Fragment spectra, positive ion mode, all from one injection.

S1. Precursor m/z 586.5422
strong (>30%): 551.5047 [C35H67O4+] 313.2744 [C19H37O3+]
medium (5-30%): 71.0864 [C5H11+] 57.0709 [C4H9+] 95.0864 [C7H11+] 552.5081 83.0864 [C6H11+] 85.1021 [C6H13+] 81.0706 [C6H9+] 88.1127 109.1016 [C8H13+] 91.9292 59.0612 69.0706 [C5H9+]
-> Ion formula C35H72NO5+; adduct and structure open. Confidence 1.00. Retention time: 13.9 min.

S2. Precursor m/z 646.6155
strong (>30%): 262.2531 [C18H32N+] 264.2692 [C18H34N+] 628.6009
medium (5-30%): 91.9334 82.0661 [C5H8N+] 263.2565 88.1126 [C5H14N+] 280.2621 115.0872 97.1013 [C7H13+] 490.4258 [C31H56NO3+]
weak (<5%): 93.0706 [C7H9+] 95.0861 [C7H11+] 59.0611
-> [M+H]+ of Cer 42:3;O2, C42H79NO3. Confidence 0.94. Retention time: 14.1 min.

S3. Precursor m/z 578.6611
strong (>30%): 578.6609 [C40H84N+ (precursor)]
medium (5-30%): 57.0708 [C4H9+] 71.0864 [C5H11+] 85.1019 [C6H13+] 95.0862
weak (<5%): 81.0707 109.1018 69.0707 [C5H9+] 67.0550 83.0864 [C6H11+] 97.1019 [C7H13+] 91.9305 123.1174 270.3164 [C18H40N+]
-> Ion formula C40H84N+; adduct and structure open. Likely class: Organonitrogen compounds. Confidence 0.99. Retention time: 14.7 min.

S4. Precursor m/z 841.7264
strong (>30%): 841.7288 [C52H98NaO6+ (precursor)]
medium (5-30%): 95.0860 [C7H11+] 71.0863 [C5H11+] 83.0862 [C6H11+] 91.9314 59.0612 264.2688 85.1020 [C6H13+] 81.0705 [C6H9+]
weak (<5%): 764.7950 69.0708 [C5H9+] 553.1547 82.9684 211.0645
-> Tentative composition C52H98NaO6+. Retention time: 16.6 min.

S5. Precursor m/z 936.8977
strong (>30%): 635.5991 [C41H79O4+] 607.5662 [C39H75O4+] 95.0861 [C7H11+] 91.9291 71.0863 [C5H11+]
medium (5-30%): 81.0707 [C6H9+] 85.1021 [C6H13+] 109.1016 [C8H13+] 67.0550 [C5H7+] 83.0863 [C6H11+] 663.6291 [C43H83O4+] 97.1019 [C7H13+] 636.6037 69.0707 [C5H9+]
-> triacylglycerol; TG 56:0; C59H114O6; [M+NH4]+. Only the total of carbons and double bonds is known. Retention time: 17.8 min.

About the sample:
Organism or sample type: Homo sapiens
Acquired on: Q-Exactive
Preparation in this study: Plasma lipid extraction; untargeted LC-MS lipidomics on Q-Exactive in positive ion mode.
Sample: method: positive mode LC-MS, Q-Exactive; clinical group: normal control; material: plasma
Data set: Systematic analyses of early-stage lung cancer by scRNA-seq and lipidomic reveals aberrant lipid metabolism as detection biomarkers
